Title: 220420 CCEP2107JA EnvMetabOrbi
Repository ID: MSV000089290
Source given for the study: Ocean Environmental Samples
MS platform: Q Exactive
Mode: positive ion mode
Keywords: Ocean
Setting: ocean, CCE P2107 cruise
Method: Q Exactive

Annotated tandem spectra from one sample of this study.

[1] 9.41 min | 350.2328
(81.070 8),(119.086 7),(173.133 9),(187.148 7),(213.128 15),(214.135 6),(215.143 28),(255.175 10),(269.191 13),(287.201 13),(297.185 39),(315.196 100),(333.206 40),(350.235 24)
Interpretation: Likely formula C20H28O4 ([M+NH4]+, ion C20H32NO4+).
Fragment ions: 350.235 C20H32NO4+ precursor; 333.206 C20H29O4+ loss of NH3; 315.196 C20H27O3+ loss of H2O + NH3; 297.185 C20H25O2+ loss of 2 H2O + NH3; 287.201 C19H27O2+ loss of CH5NO2; 269.191 C19H25O+ loss of CH7NO3; 255.175 C18H23O+ loss of C2H9NO3; 215.143 C15H19O+; 187.148 C14H19+; 173.133 C13H17+; 119.086 C9H11+; 81.070 C6H9+

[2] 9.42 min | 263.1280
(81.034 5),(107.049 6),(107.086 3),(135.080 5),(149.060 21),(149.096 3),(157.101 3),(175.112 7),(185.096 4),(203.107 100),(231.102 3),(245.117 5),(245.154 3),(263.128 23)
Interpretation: The ion is C15H19O4+.
Fragment ions: 263.128 C15H19O4+ precursor; 245.117 C15H17O3+ loss of H2O; 203.107 C13H15O2+ loss of C2H4O2; 185.096 C13H13O+ loss of C2H6O3; 175.112 C12H15O+ loss of C3H4O3; 149.060 C9H9O2+; 135.080 C9H11O+; 107.049 C7H7O+; 81.034 C5H5O+

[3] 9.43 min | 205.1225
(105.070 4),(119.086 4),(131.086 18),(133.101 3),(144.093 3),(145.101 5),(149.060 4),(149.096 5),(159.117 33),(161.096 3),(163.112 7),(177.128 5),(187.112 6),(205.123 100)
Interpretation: The ion is C13H17O2+.
Fragment ions: 205.123 C13H17O2+ precursor; 187.112 C13H15O+ loss of H2O; 177.128 C12H17O+ loss of CO; 163.112 C11H15O+ loss of C2H2O; 161.096 C11H13O+ loss of C2H4O; 159.117 C12H15+ loss of CH2O2; 149.096 C10H13O+ loss of C3H4O; 149.060 C9H9O2+ loss of C4H8; 131.086 C10H11+ loss of C3H6O2; 119.086 C9H11+ loss of C4H6O2; 105.070 C8H9+

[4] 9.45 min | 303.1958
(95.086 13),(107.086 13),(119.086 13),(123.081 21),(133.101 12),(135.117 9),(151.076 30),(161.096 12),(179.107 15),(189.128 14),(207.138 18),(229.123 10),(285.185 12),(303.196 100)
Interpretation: The ion is C19H27O3+.
Fragment ions: 303.196 C19H27O3+ precursor; 285.185 C19H25O2+ loss of H2O; 229.123 C15H17O2+ loss of C4H10O; 207.138 C13H19O2+ loss of C6H8O; 189.128 C13H17O+; 179.107 C11H15O2+; 161.096 C11H13O+; 151.076 C9H11O2+; 135.117 C10H15+; 123.081 C8H11O+; 119.086 C9H11+; 107.086 C8H11+; 95.086 C7H11+

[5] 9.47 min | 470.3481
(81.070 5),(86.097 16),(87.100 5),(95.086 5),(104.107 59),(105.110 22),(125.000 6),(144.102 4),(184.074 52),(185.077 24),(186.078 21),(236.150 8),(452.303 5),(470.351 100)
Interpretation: Fragments are those of a lyso-DGTS or lyso-DGTA betaine lipid. Mass fits LDGTS 16:2, C26H47NO6, as [M+H]+.
Fragment ions: 470.351 C26H48NO6+ precursor; 236.150 C10H22NO5+; 144.102 C7H14NO2+; 95.086 C7H11+; 81.070 C6H9+

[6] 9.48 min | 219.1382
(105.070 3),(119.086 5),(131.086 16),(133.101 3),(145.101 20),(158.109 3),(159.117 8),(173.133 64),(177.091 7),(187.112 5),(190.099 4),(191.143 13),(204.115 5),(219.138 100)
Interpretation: The ion is C14H19O2+.
Fragment ions: 219.138 C14H19O2+ precursor; 191.143 C13H19O+ loss of CO; 187.112 C13H15O+ loss of CH4O; 177.091 C11H13O2+ loss of C3H6; 173.133 C13H17+ loss of CH2O2; 159.117 C12H15+ loss of C2H4O2; 131.086 C10H11+ loss of C4H8O2; 119.086 C9H11+; 105.070 C8H9+

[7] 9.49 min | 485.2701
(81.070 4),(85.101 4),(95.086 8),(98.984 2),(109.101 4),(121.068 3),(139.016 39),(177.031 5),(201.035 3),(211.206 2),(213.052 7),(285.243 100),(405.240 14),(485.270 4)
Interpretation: Not annotated.

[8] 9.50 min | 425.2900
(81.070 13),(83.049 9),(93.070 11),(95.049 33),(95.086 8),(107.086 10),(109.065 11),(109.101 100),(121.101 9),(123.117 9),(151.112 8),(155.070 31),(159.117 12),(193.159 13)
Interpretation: The ion is C24H41O6+.
Fragment ions: 193.159 C13H21O+; 159.117 C12H15+; 155.070 C8H11O3+; 151.112 C10H15O+; 123.117 C9H15+; 109.101 C8H13+; 109.065 C7H9O+; 107.086 C8H11+; 95.086 C7H11+; 95.049 C6H7O+; 93.070 C7H9+; 83.049 C5H7O+; 81.070 C6H9+

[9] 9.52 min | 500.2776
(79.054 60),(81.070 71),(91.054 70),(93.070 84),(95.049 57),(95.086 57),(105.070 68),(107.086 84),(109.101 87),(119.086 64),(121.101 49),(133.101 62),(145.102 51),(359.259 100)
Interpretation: lysophosphatidylethanolamine; LPE 20:5; C25H42NO7P; [M+H]+.
Fragment ions: 359.259 C23H35O3+; 119.086 C9H11+; 109.101 C8H13+; 107.086 C8H11+; 105.070 C8H9+; 95.086 C7H11+; 95.049 C6H7O+; 93.070 C7H9+; 91.054 C7H7+; 81.070 C6H9+; 79.054 C6H7+

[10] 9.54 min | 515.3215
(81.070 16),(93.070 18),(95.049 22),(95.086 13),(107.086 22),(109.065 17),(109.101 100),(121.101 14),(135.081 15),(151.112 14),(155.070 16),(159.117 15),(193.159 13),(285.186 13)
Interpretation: The ion is C27H47O9+. This ion alone may not settle the call.
Fragment ions: 193.159 C13H21O+; 159.117 C12H15+; 155.070 C8H11O3+; 151.112 C10H15O+; 135.081 C9H11O+; 109.101 C8H13+; 109.065 C7H9O+; 107.086 C8H11+; 95.086 C7H11+; 95.049 C6H7O+; 93.070 C7H9+; 81.070 C6H9+

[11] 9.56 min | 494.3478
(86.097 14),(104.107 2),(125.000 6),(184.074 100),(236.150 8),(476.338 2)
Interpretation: No annotation.

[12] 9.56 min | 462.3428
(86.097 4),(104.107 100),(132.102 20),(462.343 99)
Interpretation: The ion is C24H48NO7+.
Fragment ions: 462.343 C24H48NO7+ precursor; 132.102 C6H14NO2+; 104.107 C5H14NO+

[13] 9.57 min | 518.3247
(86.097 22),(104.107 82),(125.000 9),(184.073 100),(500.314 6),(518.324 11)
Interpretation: [M+H]+ of LPC 18:3, C26H48NO7P (rule-based lipid annotation).
Fragment ions: 518.324 C26H49NO7P+ precursor; 500.314 C26H47NO6P+ loss of H2O; 184.073 C5H15NO4P+; 125.000 C2H6O4P+; 104.107 C5H14NO+; 86.097 C5H12N+

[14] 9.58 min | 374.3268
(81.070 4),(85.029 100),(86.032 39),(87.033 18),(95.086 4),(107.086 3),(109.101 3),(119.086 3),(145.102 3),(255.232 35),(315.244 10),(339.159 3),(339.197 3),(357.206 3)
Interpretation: Unknown.

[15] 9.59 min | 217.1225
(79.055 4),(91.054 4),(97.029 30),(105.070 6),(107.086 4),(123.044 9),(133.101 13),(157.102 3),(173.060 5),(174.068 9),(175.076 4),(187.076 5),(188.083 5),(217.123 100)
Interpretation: The ion is C14H17O2+.
Fragment ions: 217.123 C14H17O2+ precursor; 188.083 C12H12O2+•; 187.076 C12H11O2+ loss of C2H6; 175.076 C11H11O2+ loss of C3H6; 174.068 C11H10O2+•; 173.060 C11H9O2+ loss of C3H8; 157.102 C12H13+ loss of C2H4O2; 123.044 C7H7O2+ loss of C7H10; 107.086 C8H11+; 105.070 C8H9+; 97.029 C5H5O2+; 91.054 C7H7+; 79.055 C6H7+

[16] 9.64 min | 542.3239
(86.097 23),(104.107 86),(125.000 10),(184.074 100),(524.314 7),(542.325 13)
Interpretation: Lipid: LPC 20:5 (C28H48NO7P, [M+H]+).
Fragment ions: 542.325 C28H49NO7P+ precursor; 524.314 C28H47NO6P+ loss of H2O; 184.074 C5H15NO4P+; 125.000 C2H6O4P+; 104.107 C5H14NO+; 86.097 C5H12N+

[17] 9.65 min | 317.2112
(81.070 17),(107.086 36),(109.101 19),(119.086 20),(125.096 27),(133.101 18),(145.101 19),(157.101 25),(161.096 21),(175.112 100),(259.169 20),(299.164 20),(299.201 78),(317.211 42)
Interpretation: The ion is C20H29O3+.
Fragment ions: 317.211 C20H29O3+ precursor; 299.201 C20H27O2+ loss of H2O; 259.169 C17H23O2+ loss of C3H6O; 175.112 C12H15O+; 161.096 C11H13O+; 157.101 C12H13+; 125.096 C8H13O+; 119.086 C9H11+; 109.101 C8H13+; 107.086 C8H11+; 81.070 C6H9+

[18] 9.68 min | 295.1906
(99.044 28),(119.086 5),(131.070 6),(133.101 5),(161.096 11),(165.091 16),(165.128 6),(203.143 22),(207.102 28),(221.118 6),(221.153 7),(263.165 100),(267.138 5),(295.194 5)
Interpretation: Likely formula C17H26O4 ([M+H]+, ion C17H27O4+).
Fragment ions: 295.194 C17H27O4+ precursor; 263.165 C16H23O3+ loss of CH4O; 221.153 C14H21O2+ loss of C3H6O2; 221.118 C13H17O3+ loss of C4H10O; 207.102 C12H15O3+ loss of C5H12O; 203.143 C14H19O+ loss of C3H8O3; 165.128 C11H17O+; 165.091 C10H13O2+; 161.096 C11H13O+; 131.070 C6H11O3+; 119.086 C9H11+; 99.044 C5H7O2+

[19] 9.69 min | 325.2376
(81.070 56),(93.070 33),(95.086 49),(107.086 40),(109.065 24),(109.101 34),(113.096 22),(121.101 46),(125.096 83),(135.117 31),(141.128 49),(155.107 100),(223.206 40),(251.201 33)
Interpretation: Ion formula probably C19H33O4+.
Fragment ions: 251.201 C16H27O2+ loss of C3H6O2; 223.206 C15H27O+; 155.107 C9H15O2+; 141.128 C9H17O+; 135.117 C10H15+; 125.096 C8H13O+; 113.096 C7H13O+; 109.101 C8H13+; 109.065 C7H9O+; 107.086 C8H11+; 95.086 C7H11+; 93.070 C7H9+; 81.070 C6H9+

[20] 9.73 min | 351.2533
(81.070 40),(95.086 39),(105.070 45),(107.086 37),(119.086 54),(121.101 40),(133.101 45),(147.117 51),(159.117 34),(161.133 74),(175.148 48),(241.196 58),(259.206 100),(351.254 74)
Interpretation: The ion is C21H35O4+.
Fragment ions: 351.254 C21H35O4+ precursor; 259.206 C18H27O+ loss of C3H8O3; 241.196 C18H25+; 175.148 C13H19+; 161.133 C12H17+; 159.117 C12H15+; 147.117 C11H15+; 119.086 C9H11+; 107.086 C8H11+; 105.070 C8H9+; 95.086 C7H11+; 81.070 C6H9+

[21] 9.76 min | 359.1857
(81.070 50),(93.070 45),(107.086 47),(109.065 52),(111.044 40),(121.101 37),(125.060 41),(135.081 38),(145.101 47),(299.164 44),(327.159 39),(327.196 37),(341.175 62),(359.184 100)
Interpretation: The ion is C21H27O5+.
Fragment ions: 359.184 C21H27O5+ precursor; 341.175 C21H25O4+ loss of H2O; 327.159 C20H23O4+ loss of CH4O; 299.164 C19H23O3+ loss of C2H4O2; 135.081 C9H11O+; 125.060 C7H9O2+; 111.044 C6H7O2+; 109.065 C7H9O+; 107.086 C8H11+; 93.070 C7H9+; 81.070 C6H9+

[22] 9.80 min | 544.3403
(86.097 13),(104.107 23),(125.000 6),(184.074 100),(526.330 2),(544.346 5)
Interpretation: LPC 20:4, C28H50NO7P, [M+H]+; lysophosphatidylcholine by its class-specific fragments.
Fragment ions: 544.346 C28H51NO7P+ precursor; 184.074 C5H15NO4P+; 125.000 C2H6O4P+; 104.107 C5H14NO+; 86.097 C5H12N+

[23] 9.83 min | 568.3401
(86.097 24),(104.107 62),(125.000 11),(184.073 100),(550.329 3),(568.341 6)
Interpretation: Fragments are those of a lysophosphatidylcholine. Mass fits LPC 22:6, C30H50NO7P, as [M+H]+.
Fragment ions: 568.341 C30H51NO7P+ precursor; 184.073 C5H15NO4P+; 125.000 C2H6O4P+; 104.107 C5H14NO+; 86.097 C5H12N+

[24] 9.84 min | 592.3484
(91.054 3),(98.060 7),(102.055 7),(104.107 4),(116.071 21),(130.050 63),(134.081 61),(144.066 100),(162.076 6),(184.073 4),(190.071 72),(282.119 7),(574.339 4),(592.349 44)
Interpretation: Formula only (level 4): ion C32H50NO9+; adduct uncertain.
Fragment ions: 592.349 C32H50NO9+ precursor; 282.119 C10H20NO8+; 190.071 C7H12NO5+; 162.076 C6H12NO4+; 144.066 C6H10NO3+; 134.081 C5H12NO3+; 130.050 C5H8NO3+; 116.071 C5H10NO2+; 104.107 C5H14NO+; 102.055 C4H8NO2+; 98.060 C5H8NO+

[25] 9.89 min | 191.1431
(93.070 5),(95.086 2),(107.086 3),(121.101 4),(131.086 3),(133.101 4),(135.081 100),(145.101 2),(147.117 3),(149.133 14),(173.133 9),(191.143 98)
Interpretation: The ion is C13H19O+.
Fragment ions: 191.143 C13H19O+ precursor; 173.133 C13H17+ loss of H2O; 149.133 C11H17+ loss of C2H2O; 135.081 C9H11O+ loss of C4H8; 93.070 C7H9+ loss of C6H10O

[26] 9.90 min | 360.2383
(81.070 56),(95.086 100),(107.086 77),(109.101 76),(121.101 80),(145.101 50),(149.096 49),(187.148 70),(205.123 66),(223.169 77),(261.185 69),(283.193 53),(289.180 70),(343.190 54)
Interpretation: Likely formula C18H30O6 ([M+NH4]+, ion C18H34NO6+).
Fragment ions: 289.180 C18H25O3+ loss of H9NO3; 261.185 C17H25O2+ loss of CH9NO4; 223.169 C14H23O2+; 187.148 C14H19+; 149.096 C10H13O+; 109.101 C8H13+; 107.086 C8H11+; 95.086 C7H11+; 81.070 C6H9+

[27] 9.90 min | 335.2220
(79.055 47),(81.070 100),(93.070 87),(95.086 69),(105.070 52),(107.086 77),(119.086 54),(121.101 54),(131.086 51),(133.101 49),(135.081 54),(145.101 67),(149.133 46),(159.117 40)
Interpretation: The ion is C20H31O4+. This ion alone may not settle the call.
Fragment ions: 159.117 C12H15+; 149.133 C11H17+; 135.081 C9H11O+; 131.086 C10H11+; 119.086 C9H11+; 107.086 C8H11+; 105.070 C8H9+; 95.086 C7H11+; 93.070 C7H9+; 81.070 C6H9+; 79.055 C6H7+

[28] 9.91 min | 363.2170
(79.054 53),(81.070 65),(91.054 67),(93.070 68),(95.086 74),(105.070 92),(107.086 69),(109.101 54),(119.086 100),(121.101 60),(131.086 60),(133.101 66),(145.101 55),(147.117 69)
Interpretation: Likely formula C21H30O5 ([M+H]+, ion C21H31O5+).
Fragment ions: 147.117 C11H15+; 131.086 C10H11+; 119.086 C9H11+; 109.101 C8H13+; 107.086 C8H11+; 105.070 C8H9+; 95.086 C7H11+; 93.070 C7H9+; 91.054 C7H7+; 81.070 C6H9+; 79.054 C6H7+

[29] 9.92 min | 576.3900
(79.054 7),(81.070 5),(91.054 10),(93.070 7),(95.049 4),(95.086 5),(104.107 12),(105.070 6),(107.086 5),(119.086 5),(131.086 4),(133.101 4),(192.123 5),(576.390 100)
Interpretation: The ion is C33H54NO7+.
Fragment ions: 576.390 C33H54NO7+ precursor; 192.123 C8H18NO4+; 131.086 C10H11+; 119.086 C9H11+; 107.086 C8H11+; 105.070 C8H9+; 104.107 C5H14NO+; 95.086 C7H11+; 95.049 C6H7O+; 93.070 C7H9+; 91.054 C7H7+; 81.070 C6H9+; 79.054 C6H7+

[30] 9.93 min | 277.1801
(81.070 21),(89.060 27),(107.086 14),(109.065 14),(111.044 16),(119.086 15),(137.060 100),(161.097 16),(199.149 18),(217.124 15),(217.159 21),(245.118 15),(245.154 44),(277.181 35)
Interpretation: The ion is C17H25O3+.
Fragment ions: 277.181 C17H25O3+ precursor; 245.154 C16H21O2+ loss of CH4O; 217.159 C15H21O+ loss of C2H4O2; 217.124 C14H17O2+ loss of C3H8O; 199.149 C15H19+ loss of C2H6O3; 161.097 C11H13O+; 137.060 C8H9O2+; 119.086 C9H11+; 111.044 C6H7O2+; 109.065 C7H9O+; 107.086 C8H11+; 81.070 C6H9+

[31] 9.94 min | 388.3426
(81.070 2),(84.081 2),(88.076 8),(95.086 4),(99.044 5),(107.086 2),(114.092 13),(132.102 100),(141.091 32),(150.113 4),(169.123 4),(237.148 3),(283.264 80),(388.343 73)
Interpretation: Likely formula C22H45NO4 ([M+H]+, ion C22H46NO4+). Likely class: Fatty Acyls.
Fragment ions: 388.343 C22H46NO4+ precursor; 283.264 C18H35O2+; 141.091 C8H13O2+; 132.102 C6H14NO2+; 114.092 C6H12NO+; 99.044 C5H7O2+; 95.086 C7H11+; 88.076 C4H10NO+
Chance of each structure for C22H45NO4 [M+H]+: 2-[bis(2-hydroxyethyl)amino]ethyl hexadecanoate, CCCCCCCCCCCCCCCC(=O)OCCN(CCO)CCO 0.43; not listed 0.57

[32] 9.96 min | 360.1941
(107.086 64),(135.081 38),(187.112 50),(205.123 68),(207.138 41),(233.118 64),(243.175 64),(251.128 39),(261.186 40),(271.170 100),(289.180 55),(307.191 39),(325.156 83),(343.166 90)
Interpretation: The ion is C18H31ClNO4+.
Fragment ions: 325.156 C18H26ClO3+ loss of H2O + NH3; 261.186 C17H25O2+ loss of CH6ClNO2; 243.175 C17H23O+; 207.138 C13H19O2+; 187.112 C13H15O+; 135.081 C9H11O+; 107.086 C8H11+

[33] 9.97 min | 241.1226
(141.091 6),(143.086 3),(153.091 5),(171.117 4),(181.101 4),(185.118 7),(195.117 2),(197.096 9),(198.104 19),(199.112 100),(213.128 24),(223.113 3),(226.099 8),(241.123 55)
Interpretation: The ion is C16H17O2+.
Fragment ions: 241.123 C16H17O2+ precursor; 213.128 C15H17O+ loss of CO; 199.112 C14H15O+ loss of C2H2O; 198.104 C14H14O+•; 197.096 C14H13O+ loss of C2H4O; 181.101 C14H13+ loss of C2H4O2; 153.091 C9H13O2+ loss of C7H4; 141.091 C8H13O2+
